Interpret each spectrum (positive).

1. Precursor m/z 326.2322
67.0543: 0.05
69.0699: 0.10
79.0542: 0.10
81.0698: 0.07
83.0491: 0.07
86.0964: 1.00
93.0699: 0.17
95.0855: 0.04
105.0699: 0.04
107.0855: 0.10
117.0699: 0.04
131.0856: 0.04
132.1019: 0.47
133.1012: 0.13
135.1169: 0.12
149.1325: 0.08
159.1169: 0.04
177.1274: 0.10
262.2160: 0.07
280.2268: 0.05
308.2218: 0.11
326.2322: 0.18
The ion is C18H32NO4+. Class: Carboxylic acids and derivatives. It comes off at 324 s.
Annotated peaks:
67.0543: C5H7+
69.0699: C5H9+
79.0542: C6H7+
81.0698: C6H9+
83.0491: C5H7O+
86.0964: C5H12N+
93.0699: C7H9+
107.0855: C8H11+
131.0856: C10H11+
132.1019: C6H14NO2+
133.1012: C10H13+
135.1169: C10H15+
149.1325: C11H17+
177.1274: C12H17O+
262.2160: C17H28NO+ (CH2O2 + H2O lost)
280.2268: C17H30NO2+ (CH2O2 lost)
308.2218: C18H30NO3+ (H2O lost)
326.2322: C18H32NO4+ (precursor)

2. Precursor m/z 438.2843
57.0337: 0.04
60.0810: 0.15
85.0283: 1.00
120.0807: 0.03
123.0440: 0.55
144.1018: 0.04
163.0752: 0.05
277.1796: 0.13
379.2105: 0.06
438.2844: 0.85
Lipid: CAR 17:4;O2 (C24H39NO6, [M+H]+). It comes off at 315 s.
Annotated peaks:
60.0810: C3H10N+
85.0283: C4H5O2+
123.0440: C7H7O2+
144.1018: C7H14NO2+
163.0752: C10H11O2+
277.1796: C17H25O3+
379.2105: C21H31O6+ (C3H9N lost)
438.2844: C24H40NO6+ (precursor)

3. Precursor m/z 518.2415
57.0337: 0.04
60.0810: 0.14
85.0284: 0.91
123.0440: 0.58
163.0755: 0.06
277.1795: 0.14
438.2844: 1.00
Ion C24H40NO9S+, likely [M+H]+ of C24H39NO9S; structure open. Class: Fatty Acyls. It comes off at 315 s.
Structure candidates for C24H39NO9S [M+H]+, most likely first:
C[N+](C)(C)CC(CC(=O)[O-])OC(=O)CCCCCCCCCCc1cc(O)cc(OS(=O)(=O)O)c1 (in silico) (16%)
none of these (84%)
Annotated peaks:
57.0337: C3H5O+
60.0810: C3H10N+
85.0284: C4H5O2+
123.0440: C7H7O2+
163.0755: C10H11O2+
277.1795: C17H25O3+
438.2844: C24H40NO6+ (SO3 lost)

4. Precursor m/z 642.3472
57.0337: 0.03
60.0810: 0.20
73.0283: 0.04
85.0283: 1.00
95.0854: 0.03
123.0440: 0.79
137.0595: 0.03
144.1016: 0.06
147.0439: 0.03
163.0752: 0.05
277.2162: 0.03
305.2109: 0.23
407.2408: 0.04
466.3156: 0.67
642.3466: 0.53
Ion C32H52NO12+, likely [M+H]+ of C32H51NO12; structure open. Class: Fatty Acyls. It comes off at 313 s.
Structure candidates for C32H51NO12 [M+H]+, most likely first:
C[N+](C)(C)CC(CC(=O)[O-])OC(=O)CCCCCCCCCCCCc1cc(O)cc(OC2OC(C(=O)O)C(O)C(O)C2O)c1 (in silico) (20%)
none of these (80%)
Annotated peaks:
60.0810: C3H10N+
85.0283: C4H5O2+
123.0440: C7H7O2+
144.1016: C7H14NO2+
163.0752: C10H11O2+
305.2109: C19H29O3+
466.3156: C26H44NO6+
642.3466: C32H52NO12+ (precursor)

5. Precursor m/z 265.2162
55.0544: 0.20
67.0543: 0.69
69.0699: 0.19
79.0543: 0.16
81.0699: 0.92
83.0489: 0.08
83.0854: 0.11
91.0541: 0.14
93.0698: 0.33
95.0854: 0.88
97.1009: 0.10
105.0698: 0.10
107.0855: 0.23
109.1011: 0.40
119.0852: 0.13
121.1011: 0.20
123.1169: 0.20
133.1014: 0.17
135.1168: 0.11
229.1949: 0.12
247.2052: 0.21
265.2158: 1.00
The ion is C17H29O2+. Class: Fatty Acyls. It comes off at 322 s.
Annotated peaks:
55.0544: C4H7+
67.0543: C5H7+
69.0699: C5H9+
79.0543: C6H7+
81.0699: C6H9+
83.0489: C5H7O+
83.0854: C6H11+
91.0541: C7H7+
93.0698: C7H9+
95.0854: C7H11+
97.1009: C7H13+
105.0698: C8H9+
107.0855: C8H11+
109.1011: C8H13+
119.0852: C9H11+
121.1011: C9H13+
123.1169: C9H15+
133.1014: C10H13+
135.1168: C10H15+
229.1949: C17H25+ (2 H2O lost)
247.2052: C17H27O+ (H2O lost)
265.2158: C17H29O2+ (precursor)

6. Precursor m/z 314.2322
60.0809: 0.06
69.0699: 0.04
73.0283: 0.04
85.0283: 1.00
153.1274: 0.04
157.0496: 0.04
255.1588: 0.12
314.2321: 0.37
Lipid: CAR 10:1 (C17H31NO4, [M+H]+). It comes off at 318 s.
Annotated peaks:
60.0809: C3H10N+
85.0283: C4H5O2+
153.1274: C10H17O+
255.1588: C14H23O4+ (C3H9N lost)
314.2321: C17H32NO4+ (precursor)

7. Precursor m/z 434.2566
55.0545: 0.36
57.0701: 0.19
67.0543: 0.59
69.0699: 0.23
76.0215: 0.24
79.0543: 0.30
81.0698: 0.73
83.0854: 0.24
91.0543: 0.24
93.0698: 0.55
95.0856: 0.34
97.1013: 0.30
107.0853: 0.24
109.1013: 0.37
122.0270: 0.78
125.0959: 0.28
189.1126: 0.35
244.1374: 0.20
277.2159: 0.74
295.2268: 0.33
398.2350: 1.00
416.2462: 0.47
Ion C21H40NO6S+, likely [M+H]+ of C21H39NO6S; structure open. It comes off at 311 s.
Annotated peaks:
55.0545: C4H7+
57.0701: C4H9+
67.0543: C5H7+
69.0699: C5H9+
76.0215: C2H6NS+
79.0543: C6H7+
81.0698: C6H9+
83.0854: C6H11+
91.0543: C7H7+
93.0698: C7H9+
95.0856: C7H11+
97.1013: C7H13+
107.0853: C8H11+
109.1013: C8H13+
122.0270: C3H8NO2S+
125.0959: C8H13O+
189.1126: C9H17O4+
244.1374: C12H22NO2S+
277.2159: C18H29O2+
295.2268: C18H31O3+
398.2350: C21H36NO4S+ (2 H2O lost)
416.2462: C21H38NO5S+ (H2O lost)

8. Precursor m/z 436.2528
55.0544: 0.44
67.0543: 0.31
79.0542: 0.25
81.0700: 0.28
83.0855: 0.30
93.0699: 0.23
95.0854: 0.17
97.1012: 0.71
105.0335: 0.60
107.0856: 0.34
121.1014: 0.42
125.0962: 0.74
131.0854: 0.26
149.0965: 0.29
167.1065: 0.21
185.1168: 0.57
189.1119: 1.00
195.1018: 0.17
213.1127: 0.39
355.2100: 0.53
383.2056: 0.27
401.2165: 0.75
Ion C20H38NO9+, likely [M+NH4]+ of C20H34O9; structure open. It comes off at 319 s.
Annotated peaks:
55.0544: C4H7+
67.0543: C5H7+
79.0542: C6H7+
81.0700: C6H9+
83.0855: C6H11+
93.0699: C7H9+
95.0854: C7H11+
97.1012: C7H13+
105.0335: C7H5O+
107.0856: C8H11+
121.1014: C9H13+
125.0962: C8H13O+
131.0854: C10H11+
149.0965: C10H13O+
167.1065: C10H15O2+
185.1168: C10H17O3+
189.1119: C9H17O4+
195.1018: C11H15O3+
213.1127: C11H17O4+
383.2056: C20H31O7+ (2 H2O + NH3 lost)
401.2165: C20H33O8+ (H2O + NH3 lost)

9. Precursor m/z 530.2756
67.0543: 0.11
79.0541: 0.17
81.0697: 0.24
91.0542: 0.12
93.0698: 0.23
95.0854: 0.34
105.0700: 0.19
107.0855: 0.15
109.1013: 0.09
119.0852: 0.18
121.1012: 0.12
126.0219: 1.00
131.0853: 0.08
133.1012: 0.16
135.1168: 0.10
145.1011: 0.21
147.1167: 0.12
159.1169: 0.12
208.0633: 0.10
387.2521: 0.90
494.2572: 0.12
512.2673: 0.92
Ion C26H44NO8S+, likely [M+H]+ of C26H43NO8S; structure open. It comes off at 321 s.
Annotated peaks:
67.0543: C5H7+
79.0541: C6H7+
81.0697: C6H9+
91.0542: C7H7+
93.0698: C7H9+
95.0854: C7H11+
105.0700: C8H9+
107.0855: C8H11+
109.1013: C8H13+
119.0852: C9H11+
121.1012: C9H13+
126.0219: C2H8NO3S+
131.0853: C10H11+
133.1012: C10H13+
135.1168: C10H15+
145.1011: C11H13+
147.1167: C11H15+
159.1169: C12H15+
208.0633: C7H14NO4S+
387.2521: C24H35O4+
494.2572: C26H40NO6S+ (2 H2O lost)
512.2673: C26H42NO7S+ (H2O lost)

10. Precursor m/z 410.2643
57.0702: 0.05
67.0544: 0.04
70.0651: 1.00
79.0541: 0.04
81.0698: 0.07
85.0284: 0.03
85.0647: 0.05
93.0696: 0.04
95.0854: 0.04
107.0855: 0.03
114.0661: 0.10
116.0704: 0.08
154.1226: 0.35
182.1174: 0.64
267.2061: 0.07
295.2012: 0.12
Ion C21H36N3O5+, likely [M+H]+ of C21H35N3O5; structure open. Class: Polypeptides. It comes off at 320 s.
Annotated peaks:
57.0702: C4H9+
70.0651: C4H8N+
79.0541: C6H7+
81.0698: C6H9+
85.0647: C5H9O+
95.0854: C7H11+
114.0661: C4H8N3O+
116.0704: C5H10NO2+
154.1226: C9H16NO+
182.1174: C10H16NO2+
267.2061: C15H27N2O2+
295.2012: C16H27N2O3+

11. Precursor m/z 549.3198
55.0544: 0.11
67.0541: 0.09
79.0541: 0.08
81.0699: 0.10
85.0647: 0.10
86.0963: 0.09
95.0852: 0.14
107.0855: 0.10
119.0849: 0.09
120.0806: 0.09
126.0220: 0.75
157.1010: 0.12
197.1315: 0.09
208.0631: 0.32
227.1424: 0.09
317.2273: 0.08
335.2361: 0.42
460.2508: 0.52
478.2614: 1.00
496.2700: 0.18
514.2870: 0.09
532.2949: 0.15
Ion C26H49N2O8S+, likely [M+NH4]+ of C26H45NO8S; structure open. Class: Steroids and steroid derivatives. It comes off at 311 s.
Structure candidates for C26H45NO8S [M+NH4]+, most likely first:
CC(CCC(=O)NCCS(=O)(=O)O)C1CCC2C3C(O)CC4C(O)C(O)CCC4(C)C3CC(O)C12C (6%)
CC(CCC(=O)NCCS(=O)(=O)O)C1CCC2(O)C3C(O)CC4CC(O)CC(O)C4(C)C3CCC12C (4%)
none of these (90%)
Annotated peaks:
55.0544: C4H7+
67.0541: C5H7+
79.0541: C6H7+
81.0699: C6H9+
85.0647: C5H9O+
86.0963: C5H12N+
95.0852: C7H11+
107.0855: C8H11+
119.0849: C9H11+
120.0806: C8H10N+
126.0220: C2H8NO3S+
157.1010: C12H13+
197.1315: C15H17+
208.0631: C7H14NO4S+
227.1424: C16H19O+
460.2508: C26H38NO4S+ (H11NO4 lost)
478.2614: C26H40NO5S+ (H9NO3 lost)
532.2949: C26H46NO8S+ (NH3 lost)

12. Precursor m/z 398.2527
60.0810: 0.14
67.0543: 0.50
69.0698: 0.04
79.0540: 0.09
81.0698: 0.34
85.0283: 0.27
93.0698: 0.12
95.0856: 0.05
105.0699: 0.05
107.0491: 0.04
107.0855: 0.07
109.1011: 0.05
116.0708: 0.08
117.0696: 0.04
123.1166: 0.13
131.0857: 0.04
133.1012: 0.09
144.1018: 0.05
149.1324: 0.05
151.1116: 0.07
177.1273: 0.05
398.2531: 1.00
CAR 14:3;O2, C21H35NO6, [M+H]+; acylcarnitine by its class-specific fragments. It comes off at 308 s.
Annotated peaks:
60.0810: C3H10N+
67.0543: C5H7+
69.0698: C5H9+
79.0540: C6H7+
81.0698: C6H9+
85.0283: C4H5O2+
93.0698: C7H9+
95.0856: C7H11+
105.0699: C8H9+
107.0491: C7H7O+
107.0855: C8H11+
109.1011: C8H13+
116.0708: C5H10NO2+
117.0696: C9H9+
123.1166: C9H15+
131.0857: C10H11+
133.1012: C10H13+
144.1018: C7H14NO2+
149.1324: C11H17+
151.1116: C10H15O+
177.1273: C12H17O+
398.2531: C21H36NO6+ (precursor)

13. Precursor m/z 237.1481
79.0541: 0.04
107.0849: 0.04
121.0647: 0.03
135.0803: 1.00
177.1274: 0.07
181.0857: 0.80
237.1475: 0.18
The ion is C14H21O3+. It comes off at 307 s.
Annotated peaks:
79.0541: C6H7+
107.0849: C8H11+
135.0803: C9H11O+
177.1274: C12H17O+ (C2H4O2 lost)
181.0857: C10H13O3+ (C4H8 lost)
237.1475: C14H21O3+ (precursor)

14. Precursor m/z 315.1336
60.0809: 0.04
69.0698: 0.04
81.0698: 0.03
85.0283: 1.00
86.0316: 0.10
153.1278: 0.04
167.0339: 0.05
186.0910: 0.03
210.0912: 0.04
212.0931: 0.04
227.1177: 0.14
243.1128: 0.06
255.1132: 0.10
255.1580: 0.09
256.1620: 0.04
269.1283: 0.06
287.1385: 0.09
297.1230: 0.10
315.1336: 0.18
The ion is C17H19N2O4+. It comes off at 319 s.
Annotated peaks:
60.0809: C3H10N+
85.0283: C4H5O2+
167.0339: C8H7O4+
210.0912: C14H12NO+
227.1177: C14H15N2O+ (C3H4O3 lost)
243.1128: C14H15N2O2+ (C3H4O2 lost)
255.1132: C15H15N2O2+ (C2H4O2 lost)
269.1283: C16H17N2O2+ (CH2O2 lost)
287.1385: C16H19N2O3+ (CO lost)
297.1230: C17H17N2O3+ (H2O lost)
315.1336: C17H19N2O4+ (precursor)

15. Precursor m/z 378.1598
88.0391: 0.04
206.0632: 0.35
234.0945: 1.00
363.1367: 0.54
Not annotated. It comes off at 317 s.

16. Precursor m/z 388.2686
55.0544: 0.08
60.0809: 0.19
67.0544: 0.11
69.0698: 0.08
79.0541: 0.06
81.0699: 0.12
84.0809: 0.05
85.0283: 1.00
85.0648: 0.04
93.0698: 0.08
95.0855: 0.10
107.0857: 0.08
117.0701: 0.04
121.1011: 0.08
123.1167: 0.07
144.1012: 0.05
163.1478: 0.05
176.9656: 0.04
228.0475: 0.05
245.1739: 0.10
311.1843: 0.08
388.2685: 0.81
Fragments are those of a acylcarnitine. Mass fits CAR 13:1;O2, C20H37NO6, as [M+H]+. It comes off at 306 s.
Annotated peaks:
55.0544: C4H7+
60.0809: C3H10N+
67.0544: C5H7+
69.0698: C5H9+
79.0541: C6H7+
81.0699: C6H9+
84.0809: C5H10N+
85.0283: C4H5O2+
85.0648: C5H9O+
93.0698: C7H9+
95.0855: C7H11+
107.0857: C8H11+
117.0701: C9H9+
121.1011: C9H13+
123.1167: C9H15+
144.1012: C7H14NO2+
163.1478: C12H19+
245.1739: C13H25O4+
311.1843: C17H27O5+ (C3H11NO lost)
388.2685: C20H38NO6+ (precursor)

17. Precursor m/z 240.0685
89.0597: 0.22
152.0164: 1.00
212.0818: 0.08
Ion C11H14NO3S+, likely [M+H]+ of C11H13NO3S; structure open. It comes off at 315 s.
Annotated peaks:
152.0164: C7H6NOS+ (C4H8O2 lost)

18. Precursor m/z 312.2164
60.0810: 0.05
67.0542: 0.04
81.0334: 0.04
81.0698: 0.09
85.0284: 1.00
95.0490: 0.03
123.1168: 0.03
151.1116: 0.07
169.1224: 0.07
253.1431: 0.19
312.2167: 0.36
[M+H]+ of CAR 10:2, C17H29NO4 (rule-based lipid annotation). It comes off at 319 s.
Annotated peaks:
60.0810: C3H10N+
81.0698: C6H9+
85.0284: C4H5O2+
151.1116: C10H15O+
169.1224: C10H17O2+
253.1431: C14H21O4+ (C3H9N lost)
312.2167: C17H30NO4+ (precursor)

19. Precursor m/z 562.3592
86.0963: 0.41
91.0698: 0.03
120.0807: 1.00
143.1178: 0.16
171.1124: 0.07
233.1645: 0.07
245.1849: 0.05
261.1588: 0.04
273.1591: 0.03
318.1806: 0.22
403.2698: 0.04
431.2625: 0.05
Ion C29H48N5O6+, likely [M+H]+ of C29H47N5O6; structure open. It comes off at 304 s.
Annotated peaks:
86.0963: C5H12N+
120.0807: C8H10N+
143.1178: C7H15N2O+
171.1124: C8H15N2O2+
233.1645: C14H21N2O+
261.1588: C15H21N2O2+
318.1806: C17H24N3O3+

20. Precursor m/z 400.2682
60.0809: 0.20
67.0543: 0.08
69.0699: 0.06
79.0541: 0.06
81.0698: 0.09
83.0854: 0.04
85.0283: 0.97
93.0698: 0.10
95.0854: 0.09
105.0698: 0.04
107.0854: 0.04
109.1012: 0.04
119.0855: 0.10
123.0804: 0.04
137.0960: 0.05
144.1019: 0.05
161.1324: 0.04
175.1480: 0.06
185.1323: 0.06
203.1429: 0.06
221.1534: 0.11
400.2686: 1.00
Lipid: CAR 14:2;O2 (C21H37NO6, [M+H]+). It comes off at 308 s.
Annotated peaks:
60.0809: C3H10N+
67.0543: C5H7+
69.0699: C5H9+
79.0541: C6H7+
81.0698: C6H9+
83.0854: C6H11+
85.0283: C4H5O2+
93.0698: C7H9+
95.0854: C7H11+
105.0698: C8H9+
107.0854: C8H11+
109.1012: C8H13+
119.0855: C9H11+
137.0960: C9H13O+
144.1019: C7H14NO2+
175.1480: C13H19+
185.1323: C14H17+
203.1429: C14H19O+
221.1534: C14H21O2+
400.2686: C21H38NO6+ (precursor)

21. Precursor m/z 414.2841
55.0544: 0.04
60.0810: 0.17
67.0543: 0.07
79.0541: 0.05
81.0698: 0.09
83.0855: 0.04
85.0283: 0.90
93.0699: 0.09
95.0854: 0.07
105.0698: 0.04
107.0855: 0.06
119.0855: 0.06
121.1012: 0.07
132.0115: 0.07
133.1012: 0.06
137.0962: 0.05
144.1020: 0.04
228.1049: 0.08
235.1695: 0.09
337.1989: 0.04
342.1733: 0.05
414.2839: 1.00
acylcarnitine; CAR 15:2;O2; C22H39NO6; [M+H]+. It comes off at 322 s.
Annotated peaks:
55.0544: C4H7+
60.0810: C3H10N+
67.0543: C5H7+
79.0541: C6H7+
81.0698: C6H9+
83.0855: C6H11+
85.0283: C4H5O2+
93.0699: C7H9+
95.0854: C7H11+
105.0698: C8H9+
107.0855: C8H11+
119.0855: C9H11+
121.1012: C9H13+
133.1012: C10H13+
137.0962: C9H13O+
144.1020: C7H14NO2+
235.1695: C15H23O2+
414.2839: C22H40NO6+ (precursor)

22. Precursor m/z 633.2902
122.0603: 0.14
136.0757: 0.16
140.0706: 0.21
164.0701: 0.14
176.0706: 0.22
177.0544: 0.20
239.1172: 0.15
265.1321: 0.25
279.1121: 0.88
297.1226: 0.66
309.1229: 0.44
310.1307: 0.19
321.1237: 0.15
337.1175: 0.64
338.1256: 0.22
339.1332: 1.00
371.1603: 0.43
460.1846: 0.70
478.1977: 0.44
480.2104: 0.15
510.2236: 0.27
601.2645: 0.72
Ion C34H41N4O8+, likely [M+H]+ of C34H40N4O8; structure open. Class: Tetrapyrroles and derivatives. It comes off at 309 s.
Structure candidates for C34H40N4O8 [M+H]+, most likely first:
C=CC1=C(C)C(Cc2[nH]c(C3c4[nH]c(CC5NC(=O)C(C)=C5CCO)c(C)c4C(=O)C3C(=O)OC)c(CCC(=O)O)c2C)NC1=O (45%)
COC(=O)C1C(=O)c2c([nH]c(Cc3[nH]c(C=O)c(C)c3CCO)c2C)C1c1[nH]c(CC2NC(=O)C(C)=C2C)c(C)c1CCC(=O)O (in silico) (3%)
none of these (52%)
Annotated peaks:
122.0603: C7H8NO+
136.0757: C8H10NO+
140.0706: C7H10NO2+
164.0701: C9H10NO2+
176.0706: C10H10NO2+
177.0544: C10H9O3+
239.1172: C15H15N2O+
279.1121: C17H15N2O2+
297.1226: C17H17N2O3+
309.1229: C18H17N2O3+
310.1307: C18H18N2O3+•
321.1237: C19H17N2O3+
337.1175: C19H17N2O4+
338.1256: C19H18N2O4+•
339.1332: C19H19N2O4+
371.1603: C20H23N2O5+
460.1846: C23H28N2O8+•
478.1977: C26H28N3O6+
510.2236: C27H32N3O7+
601.2645: C33H37N4O7+ (CH4O lost)

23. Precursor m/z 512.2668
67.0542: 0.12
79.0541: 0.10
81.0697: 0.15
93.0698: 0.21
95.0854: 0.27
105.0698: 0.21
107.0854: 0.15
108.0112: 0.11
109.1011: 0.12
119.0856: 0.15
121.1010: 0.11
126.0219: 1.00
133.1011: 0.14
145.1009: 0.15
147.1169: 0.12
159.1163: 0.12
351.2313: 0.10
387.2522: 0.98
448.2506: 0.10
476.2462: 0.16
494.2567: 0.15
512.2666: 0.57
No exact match. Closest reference: taurohyocholic acid, CC(CCC(=O)NCCS(=O)(=O)O)C1CCC2C3C(O)C(O)C4CC(O)CCC4(C)C3CCC12C ([M+H-2H2O]+ 480.2778), shifted by +31.9898 (+O2). (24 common, 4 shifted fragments) That gives C26H42NO7S+. The link is tentative. It comes off at 319 s.
Annotated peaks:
81.0697: C6H9+
93.0698: C7H9+
95.0854: C7H11+
105.0698: C8H9+
107.0854: C8H11+
108.0112: C2H6NO2S+
109.1011: C8H13+
119.0856: C9H11+
121.1010: C9H13+
126.0219: C2H8NO3S+
133.1011: C10H13+
145.1009: C11H13+
147.1169: C11H15+
159.1163: C12H15+
351.2313: C24H31O2+
387.2522: C24H35O4+
494.2567: C26H40NO6S+ (H2O lost)
512.2666: C26H42NO7S+ (precursor)

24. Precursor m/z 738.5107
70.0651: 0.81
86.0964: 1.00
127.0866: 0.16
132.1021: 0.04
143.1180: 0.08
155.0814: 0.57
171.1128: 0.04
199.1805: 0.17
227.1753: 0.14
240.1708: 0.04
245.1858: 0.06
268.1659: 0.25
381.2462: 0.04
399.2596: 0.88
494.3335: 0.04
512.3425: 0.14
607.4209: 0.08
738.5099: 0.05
Ion C37H68N7O8+, likely [M+H]+ of C37H67N7O8; structure open. Class: Carboxylic acids and derivatives. It comes off at 311 s.
Annotated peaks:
70.0651: C4H8N+
86.0964: C5H12N+
127.0866: C6H11N2O+
132.1021: C6H14NO2+
143.1180: C7H15N2O+
155.0814: C7H11N2O2+
199.1805: C11H23N2O+
227.1753: C12H23N2O2+
240.1708: C12H22N3O2+
245.1858: C12H25N2O3+
268.1659: C13H22N3O3+
381.2462: C14H33N6O6+
399.2596: C19H35N4O5+
512.3425: C25H46N5O6+
738.5099: C37H68N7O8+ (precursor)

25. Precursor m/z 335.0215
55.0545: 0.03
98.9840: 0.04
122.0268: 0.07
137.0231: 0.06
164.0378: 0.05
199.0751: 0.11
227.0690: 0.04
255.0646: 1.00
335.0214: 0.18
Ion C15H11O7S+, likely [M+H]+ of C15H10O7S; structure open. Class: Isoflavonoids. It comes off at 305 s.
Structure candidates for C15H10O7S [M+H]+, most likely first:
[3-(4-hydroxyphenyl)-4-oxochromen-7-yl] hydrogen sulfate, O=c1c(-c2ccc(O)cc2)coc2cc(OS(=O)(=O)O)ccc12 (19%)
Daidzein 4'-sulfate, O=c1c(-c2ccc(OS(=O)(=O)O)cc2)coc2cc(O)ccc12 (12%)
none of these (69%)
Annotated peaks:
137.0231: C7H5O3+
199.0751: C13H11O2+
255.0646: C15H11O4+ (SO3 lost)
335.0214: C15H11O7S+ (precursor)

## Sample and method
Source: Mus musculus
Acquired on: Q Exactive
Material: cecum
Extract: 70% methanol
Project: BAAT knockout mouse metabolome
Repository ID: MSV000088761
